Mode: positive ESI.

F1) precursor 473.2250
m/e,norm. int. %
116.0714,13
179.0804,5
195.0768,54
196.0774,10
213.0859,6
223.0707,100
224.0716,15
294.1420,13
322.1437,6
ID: Not annotated. Eluted at 95 s.

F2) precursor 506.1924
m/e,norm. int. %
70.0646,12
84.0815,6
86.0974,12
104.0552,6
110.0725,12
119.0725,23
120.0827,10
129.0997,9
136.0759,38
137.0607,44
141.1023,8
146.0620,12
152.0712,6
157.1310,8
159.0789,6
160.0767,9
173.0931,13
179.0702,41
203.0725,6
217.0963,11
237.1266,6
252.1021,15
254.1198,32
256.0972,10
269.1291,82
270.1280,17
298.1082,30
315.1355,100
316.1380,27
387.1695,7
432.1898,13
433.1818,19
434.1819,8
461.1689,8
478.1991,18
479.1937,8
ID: C27H28N3O7+; most likely C27H27N3O7 as [M+H]+. No structure assigned. Eluted at 173 s.
Structure candidates for C27H27N3O7 [M+H]+, most likely first: NC1Cc2ccc(O)c(c2)Oc2ccc(cc2)CC(C(=O)O)NC(=O)C(Cc2ccc(O)cc2)NC1=O (in silico), p=10% | NC1Cc2ccc(cc2)Oc2cc(ccc2O)CC(C(=O)O)N=C(O)C(Cc2ccc(O)cc2)N=C1O (in silico), p=3% | not listed, p=87%
Peaks: 478.1991 C26H28N3O6+ (CO lost) | 387.1695 C24H23N2O3+ (C3H5NO4 lost) | 315.1355 C17H19N2O4+ (C10H9NO3 lost) | 298.1082 C17H16NO4+ | 270.1280 C20H16N+ | 269.1291 C16H17N2O2+ | 256.0972 C15H14NO3+ | 252.1021 C16H14NO2+ | 179.0702 C10H11O3+ | 173.0931 C7H13N2O3+ | 160.0767 C10H10NO+ | 152.0712 C8H10NO2+ | 141.1023 C7H13N2O+ | 137.0607 C8H9O2+ | 136.0759 C8H10NO+ | 119.0725 C8H9N+• | 86.0974 C5H12N+ | 84.0815 C5H10N+ | 70.0646 C4H8N+

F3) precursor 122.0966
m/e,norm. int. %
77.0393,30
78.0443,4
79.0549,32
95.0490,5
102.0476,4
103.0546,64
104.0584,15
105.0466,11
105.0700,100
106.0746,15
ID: Unassigned. Eluted at 50 s.

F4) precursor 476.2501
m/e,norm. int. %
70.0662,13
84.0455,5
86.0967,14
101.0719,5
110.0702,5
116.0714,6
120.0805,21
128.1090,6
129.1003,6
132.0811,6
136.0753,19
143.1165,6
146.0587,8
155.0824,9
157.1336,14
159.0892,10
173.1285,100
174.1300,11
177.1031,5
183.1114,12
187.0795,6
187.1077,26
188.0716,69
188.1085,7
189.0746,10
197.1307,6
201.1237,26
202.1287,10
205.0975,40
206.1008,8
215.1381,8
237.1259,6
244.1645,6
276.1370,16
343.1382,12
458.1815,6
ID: C23H34N5O6+; most likely C23H33N5O6 as [M+H]+. No structure assigned. Eluted at 196 s.
Structure candidates for C23H33N5O6 [M+H]+, most likely first: CC(C)CC(NC(=O)C(N)CO)C(=O)NC(C)C(=O)NC(Cc1c[nH]c2ccccc12)C(=O)O (in silico), p=8% | CCC(C)C(NC(=O)C(N)CO)C(=O)NC(C)C(=O)NC(Cc1c[nH]c2ccccc12)C(=O)O (in silico), p=3% | not listed, p=89%
Peaks: 276.1370 C16H20O4+• | 205.0975 C11H13N2O2+ | 201.1237 C9H17N2O3+ | 188.0716 C11H10NO2+ | 187.1077 C8H15N2O3+ | 183.1114 C7H13N5O+• | 177.1031 C10H13N2O+ | 173.1285 C8H17N2O2+ | 157.1336 C8H17N2O+ | 155.0824 C7H11N2O2+ | 136.0753 C8H10NO+ | 132.0811 C9H10N+ | 120.0805 C8H10N+ | 116.0714 C5H10NO2+ | 101.0719 C4H9N2O+ | 86.0967 C5H12N+ | 84.0455 C4H6NO+ | 70.0662 C4H8N+

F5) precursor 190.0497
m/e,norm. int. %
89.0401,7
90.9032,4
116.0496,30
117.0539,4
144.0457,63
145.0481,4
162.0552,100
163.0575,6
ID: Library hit: Kynurenic acid; C10H7NO3; [M+H]+; O=C(O)c1cc(O)c2ccccc2n1. The spectrum does not separate it from 1-oxo-1,2-dihydroisoquinoline-3-carboxylic acid (O=C(O)c1cc2ccccc2c(=O)[nH]1). Compound class: Organoheterocyclic compounds / Quinolines and derivatives. Eluted at 127 s.
Peaks: 162.0552 C9H8NO2+ (CO lost) | 116.0496 C8H6N+ (C2H2O3 lost)

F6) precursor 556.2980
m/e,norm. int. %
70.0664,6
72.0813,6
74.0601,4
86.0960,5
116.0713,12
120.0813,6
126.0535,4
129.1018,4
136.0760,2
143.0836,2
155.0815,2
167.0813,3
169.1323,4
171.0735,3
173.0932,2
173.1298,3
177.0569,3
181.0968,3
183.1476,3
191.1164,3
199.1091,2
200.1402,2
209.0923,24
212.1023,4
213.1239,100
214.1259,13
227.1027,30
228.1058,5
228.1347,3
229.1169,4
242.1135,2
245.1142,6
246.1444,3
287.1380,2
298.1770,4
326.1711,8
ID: C25H42N5O9+; most likely C25H41N5O9 as [M+H]+. No structure assigned. Eluted at 170 s.
Structure candidates for C25H41N5O9 [M+H]+, most likely first: CC(=O)NC(C(=O)NC(C(=O)NC(C(=O)N1CCCC1C(=O)N1CCCC1C(=O)O)C(C)C)C(C)O)C(C)O (in silico), p=21% | not listed, p=79%
Peaks: 326.1711 C15H24N3O5+ | 298.1770 C14H24N3O4+ | 245.1142 C10H17N2O5+ | 227.1027 C10H15N2O4+ | 213.1239 C10H17N2O3+ | 209.0923 C10H13N2O3+ | 129.1018 C6H13N2O+ | 120.0813 C8H10N+ | 116.0713 C5H10NO2+ | 86.0960 C5H12N+ | 74.0601 C3H8NO+ | 72.0813 C4H10N+

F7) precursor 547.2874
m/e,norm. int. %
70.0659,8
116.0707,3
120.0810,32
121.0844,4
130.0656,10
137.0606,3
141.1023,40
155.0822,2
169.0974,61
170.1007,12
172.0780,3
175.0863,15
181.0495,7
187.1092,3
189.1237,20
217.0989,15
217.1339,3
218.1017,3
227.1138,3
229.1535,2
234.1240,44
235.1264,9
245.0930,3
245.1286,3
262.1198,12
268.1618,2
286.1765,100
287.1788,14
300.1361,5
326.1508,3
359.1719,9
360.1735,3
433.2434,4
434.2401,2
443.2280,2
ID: C26H39N6O7+; most likely C26H38N6O7 as [M+H]+. No structure assigned. Likely class: Polypeptides. Eluted at 204 s.
Structure candidates for C26H38N6O7 [M+H]+, most likely first: CC(NC(=O)C1CCCN1C(=O)C(Cc1ccccc1)NC(=O)C(N)CC(N)=O)C(=O)NC(C(=O)O)C(C)C (in silico), p=23% | not listed, p=77%
Peaks: 359.1719 C18H23N4O4+ (C8H16N2O3 lost) | 286.1765 C13H24N3O4+ | 262.1198 C13H16N3O3+ | 234.1240 C12H16N3O2+ | 189.1237 C8H17N2O3+ | 181.0495 C9H9O4+ | 175.0863 C10H11N2O+ | 169.0974 C8H13N2O2+ | 141.1023 C7H13N2O+ | 130.0656 C9H8N+ | 120.0810 C8H10N+ | 70.0659 C4H8N+

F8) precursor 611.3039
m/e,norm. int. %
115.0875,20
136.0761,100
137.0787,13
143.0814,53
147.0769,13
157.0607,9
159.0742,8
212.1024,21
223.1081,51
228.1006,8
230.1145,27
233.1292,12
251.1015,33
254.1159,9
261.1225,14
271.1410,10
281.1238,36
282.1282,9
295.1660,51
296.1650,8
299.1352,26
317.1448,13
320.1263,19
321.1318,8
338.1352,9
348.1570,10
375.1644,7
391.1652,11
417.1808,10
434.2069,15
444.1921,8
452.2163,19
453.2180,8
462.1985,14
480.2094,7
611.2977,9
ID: Ion formula C27H43N6O10+; adduct and structure open. Likely class: Polypeptides. Eluted at 182 s.
Peaks: 611.2977 precursor | 480.2094 C21H30N5O8+ (C6H13NO2 lost) | 462.1985 C21H28N5O7+ (C6H15NO3 lost) | 434.2069 C25H28N3O4+ (C2H15N3O6 lost) | 417.1808 C25H25N2O4+ (C2H18N4O6 lost) | 348.1570 C17H22N3O5+ | 338.1352 C15H20N3O6+ | 296.1650 C19H22NO2+ | 271.1410 C11H19N4O4+ | 261.1225 C12H15N5O2+• | 233.1292 C13H17N2O2+ | 230.1145 C9H16N3O4+ | 223.1081 C11H15N2O3+ | 157.0607 C6H9N2O3+ | 147.0769 C5H11N2O3+ | 143.0814 C6H11N2O2+ | 136.0761 C8H10NO+ | 115.0875 C5H11N2O+

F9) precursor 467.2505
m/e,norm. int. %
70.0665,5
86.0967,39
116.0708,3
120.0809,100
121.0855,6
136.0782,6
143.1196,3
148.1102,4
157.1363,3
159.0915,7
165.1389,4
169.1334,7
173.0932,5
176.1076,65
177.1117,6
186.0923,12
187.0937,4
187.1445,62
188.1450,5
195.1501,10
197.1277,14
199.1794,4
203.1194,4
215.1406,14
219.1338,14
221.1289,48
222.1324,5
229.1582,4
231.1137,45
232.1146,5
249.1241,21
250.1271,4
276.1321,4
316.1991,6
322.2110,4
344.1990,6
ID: C22H35N4O7+; most likely C22H34N4O7 as [M+H]+. No structure assigned. Likely class: Polypeptides. Eluted at 184 s.
Structure candidates for C22H34N4O7 [M+H]+, most likely first: CC(C)CC(NC(=O)C(NC(=O)C(N)Cc1ccccc1)C(C)O)C(=O)NC(CO)C(=O)O (in silico), p=16% | CCC(C)C(NC(=O)C(NC(=O)C(N)Cc1ccccc1)C(C)O)C(=O)NC(CO)C(=O)O (in silico), p=7% | not listed, p=77%
Peaks: 249.1241 C13H17N2O3+ | 231.1137 C13H15N2O2+ | 221.1289 C12H17N2O2+ | 219.1338 C9H19N2O4+ | 195.1501 C11H19N2O+ | 187.1445 C9H19N2O2+ | 186.0923 C12H12NO+ | 176.1076 C11H14NO+ | 173.0932 C7H13N2O3+ | 169.1334 C9H17N2O+ | 159.0915 C10H11N2+ | 120.0809 C8H10N+ | 86.0967 C5H12N+

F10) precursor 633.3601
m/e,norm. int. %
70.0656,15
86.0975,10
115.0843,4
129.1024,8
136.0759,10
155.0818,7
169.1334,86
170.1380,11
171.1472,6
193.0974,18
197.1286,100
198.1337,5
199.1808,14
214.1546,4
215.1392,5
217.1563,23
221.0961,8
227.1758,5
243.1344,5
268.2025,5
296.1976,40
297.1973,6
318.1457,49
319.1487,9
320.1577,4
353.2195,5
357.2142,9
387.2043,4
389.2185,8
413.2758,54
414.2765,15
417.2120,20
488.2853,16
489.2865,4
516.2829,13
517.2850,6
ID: C31H49N6O8+; most likely C31H48N6O8 as [M+H]+. No structure assigned. Likely class: Polypeptides. Eluted at 209 s.
Structure candidates for C31H48N6O8 [M+H]+, most likely first: CC(C)C(NC(=O)C(NC(=O)C(NC(=O)C1CCCN1C(=O)C(Cc1ccc(O)cc1)NC(=O)CN)C(C)C)C(C)C)C(=O)O (in silico), p=20% | not listed, p=80%
Peaks: 516.2829 C26H38N5O6+ (C5H11NO2 lost) | 413.2758 C20H37N4O5+ | 387.2043 C20H27N4O4+ | 357.2142 C16H29N4O5+ | 353.2195 C17H29N4O4+ | 318.1457 C16H20N3O4+ | 297.1973 C19H25N2O+ | 296.1976 C15H26N3O3+ | 268.2025 C14H26N3O2+ | 243.1344 C11H19N2O4+ | 227.1758 C12H23N2O2+ | 221.0961 C16H13O+ | 215.1392 C10H19N2O3+ | 199.1808 C11H23N2O+ | 197.1286 C10H17N2O2+ | 193.0974 C10H13N2O2+ | 169.1334 C9H17N2O+ | 155.0818 C7H11N2O2+ | 136.0759 C8H10NO+ | 129.1024 C6H13N2O+ | 86.0975 C5H12N+ | 70.0656 C4H8N+

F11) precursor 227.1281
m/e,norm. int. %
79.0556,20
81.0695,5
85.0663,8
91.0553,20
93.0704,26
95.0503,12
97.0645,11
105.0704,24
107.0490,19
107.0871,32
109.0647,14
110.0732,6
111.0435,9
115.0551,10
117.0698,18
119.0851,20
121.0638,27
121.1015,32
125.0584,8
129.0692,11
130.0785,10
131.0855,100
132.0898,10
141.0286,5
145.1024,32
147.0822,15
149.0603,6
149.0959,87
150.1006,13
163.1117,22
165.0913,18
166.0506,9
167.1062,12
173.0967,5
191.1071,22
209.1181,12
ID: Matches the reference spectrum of 12-hydroxyjasmonic acid. Formula C12H18O4, ion [M+H]+, structure O=C(O)CC1CCC(=O)C1CC=CCCO. Class: Lipids and lipid-like molecules > Fatty Acyls. Eluted at 183 s.
Peaks: 209.1181 C12H17O3+ (H2O lost) | 191.1071 C12H15O2+ (2 H2O lost) | 173.0967 C12H13O+ (3 H2O lost) | 167.1062 C10H15O2+ (*C1CCC(=O)C1CC=CCCO) | 165.0913 C10H13O2+ (C2H6O2 lost) | 163.1117 C11H15O+ (CH2O2 + H2O lost) | 149.0959 C10H13O+ (C2H6O3 lost) | 149.0603 C9H9O2+ (C3H10O2 lost) | 145.1024 C11H13+ (CH6O4 lost) | 131.0855 C10H11+ (C2H8O4 lost) | 130.0785 C10H10+• | 129.0692 C10H9+ (C2H10O4 lost) | 121.1015 C9H13+ (C3H6O4 lost) | 119.0851 C9H11+ (C3H8O4 lost) | 117.0698 C9H9+ (C3H10O4 lost) | 115.0551 C9H7+ (C3H12O4 lost) | 111.0435 C6H7O2+ (C6H12O2 lost) | 109.0647 C7H9O+ (C5H10O3 lost) | 107.0490 C7H7O+ (C5H12O3 lost) | 105.0704 C8H9+ (C4H10O4 lost) | 97.0645 C6H9O+ (C6H10O3 lost) | 95.0503 C6H7O+ (C6H12O3 lost) | 93.0704 C7H9+ (C5H10O4 lost) | 91.0553 C7H7+ (C5H12O4 lost) | 81.0695 C6H9+ (C6H10O4 lost)

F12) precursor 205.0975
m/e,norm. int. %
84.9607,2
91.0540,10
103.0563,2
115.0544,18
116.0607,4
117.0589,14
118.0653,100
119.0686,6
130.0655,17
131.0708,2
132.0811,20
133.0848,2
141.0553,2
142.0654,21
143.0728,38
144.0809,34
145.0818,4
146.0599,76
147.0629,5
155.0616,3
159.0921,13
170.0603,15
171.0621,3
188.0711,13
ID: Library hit: Tryptophan; C11H12N2O2; [M+H]+; NC(Cc1c[nH]c2ccccc12)C(=O)O. Belongs to Organoheterocyclic compounds / Indoles and derivatives. Eluted at 76 s.
Peaks: 188.0711 C11H10NO2+ (NH3 lost) | 170.0603 C11H8NO+ (H2O + NH3 lost) | 159.0921 C10H11N2+ tryptophan immonium | 146.0599 C9H8NO+ (C2H5NO lost) | 144.0809 C10H10N+ (CH3NO2 lost) | 143.0728 C10H9N+• | 142.0654 C10H8N+ (CH5NO2 lost) | 132.0811 C9H10N+ (*Cc1c[nH]c2ccccc12) | 130.0655 C9H8N+ indolylmethyl (quinolinium) | 118.0653 C8H8N+ (*c1c[nH]c2ccccc12) | 115.0544 C9H7+ (C2H6N2O2 lost) | 91.0540 C7H7+ (C4H6N2O2 lost)

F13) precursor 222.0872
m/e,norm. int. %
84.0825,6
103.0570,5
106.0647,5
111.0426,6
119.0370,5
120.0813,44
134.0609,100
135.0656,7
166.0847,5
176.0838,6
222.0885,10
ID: Ion formula probably C10H12N3O3+. Eluted at 69 s.
Peaks: 222.0885 precursor | 134.0609 C8H8NO+ (C2H4N2O2 lost) | 120.0813 C8H10N+ (C2H2N2O3 lost) | 106.0647 C7H8N+ (C3H4N2O3 lost)

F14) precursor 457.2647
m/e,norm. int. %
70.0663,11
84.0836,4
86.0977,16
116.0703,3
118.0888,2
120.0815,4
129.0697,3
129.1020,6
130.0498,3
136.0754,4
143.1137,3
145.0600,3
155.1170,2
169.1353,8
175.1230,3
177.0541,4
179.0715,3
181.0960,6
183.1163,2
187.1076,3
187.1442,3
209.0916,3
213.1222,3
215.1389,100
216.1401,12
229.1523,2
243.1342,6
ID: Ion formula C21H37N4O7+; adduct and structure open. Eluted at 165 s.
Peaks: 243.1342 C11H19N2O4+ | 215.1389 C10H19N2O3+ | 136.0754 C8H10NO+ | 129.1020 C6H13N2O+ | 120.0815 C8H10N+

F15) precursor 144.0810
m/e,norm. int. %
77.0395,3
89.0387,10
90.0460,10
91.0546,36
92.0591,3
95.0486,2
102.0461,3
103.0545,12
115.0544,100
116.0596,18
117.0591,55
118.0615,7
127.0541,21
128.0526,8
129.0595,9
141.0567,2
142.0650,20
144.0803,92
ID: Ion formula C10H10N+; adduct and structure open. Likely class: Indoles and derivatives. Eluted at 96 s.
Peaks: 144.0803 precursor | 127.0541 C10H7+ (NH3 lost) | 115.0544 C9H7+ (CH3N lost) | 103.0545 C8H7+ (C2H3N lost) | 91.0546 C7H7+ (C3H3N lost) | 90.0460 C7H6+• | 89.0387 C7H5+ (C3H5N lost)

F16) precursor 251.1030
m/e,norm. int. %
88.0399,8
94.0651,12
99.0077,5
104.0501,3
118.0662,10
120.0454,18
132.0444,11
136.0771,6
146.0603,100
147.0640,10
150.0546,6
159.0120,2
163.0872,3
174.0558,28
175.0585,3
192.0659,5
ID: C12H14N2O4, [M+H]+: CC(=O)NC(CC(=O)c1ccccc1N)C(=O)O or an isomer (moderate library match). Eluted at 178 s.
Peaks: 192.0659 C10H10NO3+ (C2H5NO lost) | 174.0558 C10H8NO2+ (C2H7NO2 lost) | 163.0872 C9H11N2O+ (C3H4O3 lost) | 150.0546 C8H8NO2+ (C4H7NO2 lost) | 146.0603 C9H8NO+ (C3H7NO3 lost) | 132.0444 C8H6NO+ (C4H9NO3 lost) | 120.0454 C7H6NO+ (C5H9NO3 lost) | 104.0501 C7H6N+ (C5H9NO4 lost) | 99.0077 C4H3O3+ (C8H12N2O lost) | 94.0651 C6H8N+ (C6H7NO4 lost) | 88.0399 C3H6NO2+ (C9H9NO2 lost)

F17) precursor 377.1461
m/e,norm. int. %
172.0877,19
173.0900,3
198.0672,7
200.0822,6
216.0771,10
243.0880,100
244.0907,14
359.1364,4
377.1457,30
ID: Level 2: Riboflavin | C17H20N4O6 | [M+H]+ | Cc1cc2nc3c(=O)[nH]c(=O)nc-3n(CC(O)C(O)C(O)CO)c2cc1C. Class: Organoheterocyclic compounds > Pteridines and derivatives. Eluted at 176 s.
Peaks: 377.1457 precursor | 359.1364 C17H19N4O5+ (H2O lost) | 243.0880 C12H11N4O2+ (*n1c2nc(=O)[nH]c(=O)c-2nc2cc(C)c(C)cc21) | 200.0822 C11H10N3O+ (C6H11NO5 lost) | 198.0672 C11H8N3O+ (C6H13NO5 lost) | 172.0877 C10H10N3+

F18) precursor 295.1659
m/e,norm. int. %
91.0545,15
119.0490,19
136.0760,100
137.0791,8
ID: H-Tyr-Leu-OH, CC(C)CC(NC(=O)C(N)Cc1ccc(O)cc1)C(=O)O or a close isomer (C15H22N2O4, [M+H]+). Likely class: Carboxylic acids and derivatives. Eluted at 155 s.
Structure candidates for C15H22N2O4 [M+H]+, most likely first: H-Tyr-Leu-OH, CC(C)CC(NC(=O)C(N)Cc1ccc(O)cc1)C(=O)O, p=41% | H-Tyr-Ile-OH, CCC(C)C(NC(=O)C(N)Cc1ccc(O)cc1)C(=O)O, p=9% | not listed, p=50%
Peaks: 136.0760 C8H10NO+ (C7H13NO3 lost) | 119.0490 C8H7O+ (C7H16N2O3 lost) | 91.0545 C7H7+

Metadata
Source: Acinonyx jubatus
Instrument: maXis
This injection: material: feces; time: DAY 94; health: healthy; method: C18 positive ESI maXis
Study: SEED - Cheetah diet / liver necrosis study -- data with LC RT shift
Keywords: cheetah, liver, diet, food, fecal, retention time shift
